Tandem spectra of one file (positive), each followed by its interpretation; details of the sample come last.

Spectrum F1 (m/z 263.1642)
strong (>30%): 203.1068 [C13H15O2+] 263.1642 [C16H23O3+ precursor]
medium (5-30%): 119.0858 [C9H11+] 133.1013 [C10H13+] 135.0806 [C9H11O+] 143.0857 [C11H11+] 147.0805 [C10H11O+] 157.1014 [C12H13+] 159.1171 [C12H15+] 161.0961 [C11H13O+] 175.1120 [C12H15O+] 189.0911 [C12H13O2+] 203.1429 [C14H19O+] 207.1017 [C12H15O3+] 245.1539 [C16H21O2+]
weak (<5%): 105.0702 [C8H9+] 145.1012 [C11H13+] 185.1326 [C14H17+] 189.1273 [C13H17O+] 203.0704 231.1010 245.1166
Annotation?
The ion is C16H23O3+. Observed at 8.2 min.

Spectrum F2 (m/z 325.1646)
strong (>30%): 99.0809 [C6H11O+] 137.0598 [C8H9O2+] 173.0963 [C12H13O+] 181.0863 [C10H13O3+] 187.1119 [C13H15O+] 205.1223 [C13H17O2+] 215.1068 [C14H15O2+] 233.1171 [C14H17O3+]
medium (5-30%): 145.1012 [C11H13+] 159.1171 [C12H15+] 163.0755 [C10H11O2+] 167.0713 [C9H11O3+] 177.0911 [C11H13O2+] 191.1068 [C12H15O2+] 197.0366 219.1377 [C14H19O2+] 229.0183 229.1226 [C15H17O2+] 247.1330 [C15H19O3+] 251.1271 275.1282 [C16H19O4+] 293.1388 [C16H21O5+]
What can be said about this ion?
Likely formula C17H24O6 ([M+H]+, ion C17H25O6+). Observed at 8.1 min.

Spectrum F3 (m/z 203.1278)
strong (>30%): 83.0862 [C6H11+] 111.0808 [C7H11O+] 139.0755 [C8H11O2+] 157.0862 [C8H13O3+] 189.1123 [C9H17O4+]
medium (5-30%): 93.0705 [C7H9+] 95.0859 [C7H11+] 121.0651 [C8H9O+] 125.0964 [C8H13O+] 129.0913 [C7H13O2+] 143.1068 [C8H15O2+] 171.1015 [C9H15O3+]
weak (<5%): 79.0549 97.0652 111.0444 119.0857 129.0701 143.0859 147.1167 161.0961 175.1117 185.0961
Identity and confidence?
Likely formula C10H18O4 ([M+H]+, ion C10H19O4+). Class: Fatty Acyls. Observed at 8.2 min.
Candidates for C10H18O4 [M+H]+, with the chance of each: 8-ethoxy-8-oxooctanoic acid, CCOC(=O)CCCCCCC(=O)O, p=0.18; Dimethyl suberate, COC(=O)CCCCCCC(=O)OC, p=0.13; Sebacic acid, O=C(O)CCCCCCCCC(=O)O, p=0.09; COC(=O)CCCCCCCC(=O)O, p=0.08; something else, p=0.52

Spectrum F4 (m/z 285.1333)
strong (>30%): 179.0704 [C10H11O3+] 193.0861 [C11H13O3+] 225.1121 [C12H17O4+] 253.1071 [C13H17O5+]
medium (5-30%): 105.0703 [C8H9+] 119.0858 [C9H11+] 123.0807 [C8H11O+] 135.0806 [C9H11O+] 147.0806 [C10H11O+] 149.0962 [C10H13O+] 151.0755 [C9H11O2+] 165.0911 [C10H13O2+] 175.0757 [C11H11O2+] 207.1016 [C12H15O3+] 221.0809 [C12H13O4+] 239.0911 [C12H15O5+]
weak (<5%): 107.0860 121.0651 131.0858 133.0650 [C9H9O+] 177.0908 211.0965
Which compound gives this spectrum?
Likely formula C14H20O6 ([M+H]+, ion C14H21O6+). Observed at 8.1 min.

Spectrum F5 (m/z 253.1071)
strong (>30%): 119.0858 [C9H11+] 151.0756 [C9H11O2+] 179.0704 [C10H11O3+] 193.0861 [C11H13O3+] 225.1120 [C12H17O4+]
medium (5-30%): 105.0703 [C8H9+] 109.0652 [C7H9O+] 123.0805 [C8H11O+] 133.0651 [C9H9O+] 133.1014 [C10H13+] 135.0805 [C9H11O+] 147.0806 [C10H11O+] 147.1170 [C11H15+] 149.0962 [C10H13O+] 165.0912 [C10H13O2+] 175.0758 [C11H11O2+] 175.1122 [C12H15O+] 179.1062 [C11H15O2+] 193.1222 221.0807 [C12H13O4+] 221.1170 235.1326
Identity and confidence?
The ion is C13H17O5+. Possibly an in-source product of F4. Observed at 8.1 min.

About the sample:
Source given for the study: environmental samples
MS platform: Q Exactive
Preparation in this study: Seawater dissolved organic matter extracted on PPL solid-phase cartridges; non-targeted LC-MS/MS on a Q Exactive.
Extract: PPL solid-phase extraction
Material: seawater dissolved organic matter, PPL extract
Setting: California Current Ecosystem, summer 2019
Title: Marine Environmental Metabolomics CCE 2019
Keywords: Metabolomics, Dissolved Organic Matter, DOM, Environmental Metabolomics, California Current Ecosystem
